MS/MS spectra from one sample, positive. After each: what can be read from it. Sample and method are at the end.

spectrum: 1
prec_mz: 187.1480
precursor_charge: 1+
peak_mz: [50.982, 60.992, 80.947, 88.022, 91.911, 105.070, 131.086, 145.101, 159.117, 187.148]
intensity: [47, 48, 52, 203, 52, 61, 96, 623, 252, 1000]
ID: Composition C14H19+; not identified further. Elutes at 333 s.

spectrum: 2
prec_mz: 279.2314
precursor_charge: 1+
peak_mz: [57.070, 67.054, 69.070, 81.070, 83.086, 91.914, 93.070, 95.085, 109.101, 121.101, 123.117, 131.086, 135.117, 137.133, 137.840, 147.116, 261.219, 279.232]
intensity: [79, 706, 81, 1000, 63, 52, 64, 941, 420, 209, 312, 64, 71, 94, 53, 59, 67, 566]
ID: Composition C18H31O2+; not identified further. Elutes at 364 s.

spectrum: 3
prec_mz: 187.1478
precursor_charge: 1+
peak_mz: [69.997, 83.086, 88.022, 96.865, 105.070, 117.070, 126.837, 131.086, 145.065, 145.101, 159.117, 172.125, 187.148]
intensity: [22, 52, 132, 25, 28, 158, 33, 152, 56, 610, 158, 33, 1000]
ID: Composition C14H19+; not identified further. Elutes at 367 s.

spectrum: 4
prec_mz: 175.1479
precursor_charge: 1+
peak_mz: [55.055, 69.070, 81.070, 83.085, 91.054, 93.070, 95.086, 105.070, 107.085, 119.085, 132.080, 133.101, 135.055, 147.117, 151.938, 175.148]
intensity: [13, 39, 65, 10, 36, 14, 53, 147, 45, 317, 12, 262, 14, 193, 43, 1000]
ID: Composition C13H19+; not identified further. Elutes at 367 s.

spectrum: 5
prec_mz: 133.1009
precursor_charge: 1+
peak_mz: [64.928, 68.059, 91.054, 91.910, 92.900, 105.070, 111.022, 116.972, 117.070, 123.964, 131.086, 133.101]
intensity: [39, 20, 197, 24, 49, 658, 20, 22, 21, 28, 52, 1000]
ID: Composition C10H13+; not identified further. Elutes at 370 s.

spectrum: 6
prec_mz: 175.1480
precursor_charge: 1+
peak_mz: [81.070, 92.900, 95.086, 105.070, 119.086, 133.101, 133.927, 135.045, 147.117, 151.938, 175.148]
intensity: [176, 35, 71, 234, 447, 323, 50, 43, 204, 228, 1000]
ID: Composition C13H19+; not identified further. Elutes at 412 s.

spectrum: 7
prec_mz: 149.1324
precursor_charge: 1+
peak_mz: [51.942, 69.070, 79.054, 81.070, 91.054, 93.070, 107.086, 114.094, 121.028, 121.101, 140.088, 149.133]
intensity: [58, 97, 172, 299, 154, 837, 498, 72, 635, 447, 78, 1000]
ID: Composition C11H17+; not identified further. Elutes at 415 s.

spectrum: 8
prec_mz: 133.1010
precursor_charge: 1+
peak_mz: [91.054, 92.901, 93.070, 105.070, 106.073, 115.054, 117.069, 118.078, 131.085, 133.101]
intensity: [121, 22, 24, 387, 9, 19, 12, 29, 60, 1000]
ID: Composition C10H13+; not identified further. Elutes at 425 s.

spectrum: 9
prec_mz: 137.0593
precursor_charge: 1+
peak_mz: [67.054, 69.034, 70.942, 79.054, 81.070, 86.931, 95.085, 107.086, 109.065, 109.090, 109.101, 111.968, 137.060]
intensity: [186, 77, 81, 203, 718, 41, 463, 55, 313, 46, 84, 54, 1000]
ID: Composition C8H9O2+; not identified further. Possibly formed in the source. Elutes at 435 s.

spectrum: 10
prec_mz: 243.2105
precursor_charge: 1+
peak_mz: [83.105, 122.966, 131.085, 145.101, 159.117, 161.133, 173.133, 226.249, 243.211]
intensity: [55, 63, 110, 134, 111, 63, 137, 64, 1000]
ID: Composition C18H27+; not identified further. Elutes at 439 s.
Candidates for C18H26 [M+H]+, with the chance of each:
- octadeca-8,10-dien-6,12-diyne, CCCCCC#CC=CC=CC#CCCCCC: 10%
- not listed: 90%

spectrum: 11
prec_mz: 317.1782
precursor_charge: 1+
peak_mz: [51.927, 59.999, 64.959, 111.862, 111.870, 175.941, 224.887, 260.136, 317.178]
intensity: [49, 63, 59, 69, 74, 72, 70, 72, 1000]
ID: Not annotated. Elutes at 450 s.

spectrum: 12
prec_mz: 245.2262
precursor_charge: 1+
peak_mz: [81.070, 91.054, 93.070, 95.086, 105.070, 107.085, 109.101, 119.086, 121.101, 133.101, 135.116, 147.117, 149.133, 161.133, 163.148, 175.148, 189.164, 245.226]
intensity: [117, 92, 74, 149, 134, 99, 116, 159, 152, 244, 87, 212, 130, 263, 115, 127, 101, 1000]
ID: Composition C18H29+; not identified further. Elutes at 473 s.

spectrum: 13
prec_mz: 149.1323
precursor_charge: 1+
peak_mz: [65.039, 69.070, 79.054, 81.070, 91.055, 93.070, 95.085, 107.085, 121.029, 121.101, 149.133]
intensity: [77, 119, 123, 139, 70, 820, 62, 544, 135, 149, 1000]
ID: Composition C11H17+; not identified further. Elutes at 475 s.

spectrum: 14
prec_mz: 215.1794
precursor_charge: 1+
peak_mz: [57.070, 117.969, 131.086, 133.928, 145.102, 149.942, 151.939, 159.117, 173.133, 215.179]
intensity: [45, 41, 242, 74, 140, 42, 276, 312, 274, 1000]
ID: Composition C16H23+; not identified further. Elutes at 482 s.

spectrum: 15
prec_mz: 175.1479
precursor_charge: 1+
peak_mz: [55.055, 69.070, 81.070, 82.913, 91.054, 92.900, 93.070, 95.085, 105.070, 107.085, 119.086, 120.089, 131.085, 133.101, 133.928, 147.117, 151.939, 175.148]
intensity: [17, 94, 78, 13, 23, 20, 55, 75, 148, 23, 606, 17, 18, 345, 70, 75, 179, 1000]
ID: Composition C13H19+; not identified further. Elutes at 483 s.
Candidates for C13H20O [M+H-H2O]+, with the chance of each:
- 2,5,5-trimethyl-1,3,6,7-tetrahydronaphthalen-2-ol, CC1(O)CC=C2C(=CCCC2(C)C)C1: 12%
- CC1=CC2=CC(O)CC(C)(C)C2CC1 (in silico): 3%
- not listed: 85%

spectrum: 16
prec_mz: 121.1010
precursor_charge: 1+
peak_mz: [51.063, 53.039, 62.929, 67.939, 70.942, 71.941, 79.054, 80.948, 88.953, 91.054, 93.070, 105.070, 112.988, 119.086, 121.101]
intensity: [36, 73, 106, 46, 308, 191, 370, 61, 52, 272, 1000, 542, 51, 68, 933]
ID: Composition C9H13+; not identified further. Elutes at 484 s.

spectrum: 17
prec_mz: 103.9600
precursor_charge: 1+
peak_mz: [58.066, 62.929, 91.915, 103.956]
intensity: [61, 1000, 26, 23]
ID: Unknown. Elutes at 488 s.

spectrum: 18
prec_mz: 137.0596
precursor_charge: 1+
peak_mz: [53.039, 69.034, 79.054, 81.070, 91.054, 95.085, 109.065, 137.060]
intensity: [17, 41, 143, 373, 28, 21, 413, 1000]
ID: Composition C8H9O2+; not identified further. Elutes at 493 s.

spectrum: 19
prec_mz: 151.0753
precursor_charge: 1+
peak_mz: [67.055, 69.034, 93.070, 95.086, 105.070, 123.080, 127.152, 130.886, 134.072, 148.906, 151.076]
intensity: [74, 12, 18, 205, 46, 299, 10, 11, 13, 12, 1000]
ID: Composition C9H11O2+; not identified further. Elutes at 509 s.

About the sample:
Sample origin: Mus musculus
Acquired on: Q Exactive
Study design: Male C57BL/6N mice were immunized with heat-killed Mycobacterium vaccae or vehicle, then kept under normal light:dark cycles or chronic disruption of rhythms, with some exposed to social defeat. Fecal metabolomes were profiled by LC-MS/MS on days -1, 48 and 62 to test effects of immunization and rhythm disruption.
Setting: normal light:dark cycle
Social defeat: SHC
Strain: C57BL/6N
Latitude and longitude as deposited: 40.10 N, 107.25 W
Time: day -1
Treatment: vehicle (borate-buffered saline)
Method: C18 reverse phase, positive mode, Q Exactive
Material: feces
Data set: ONR Primary - Stool
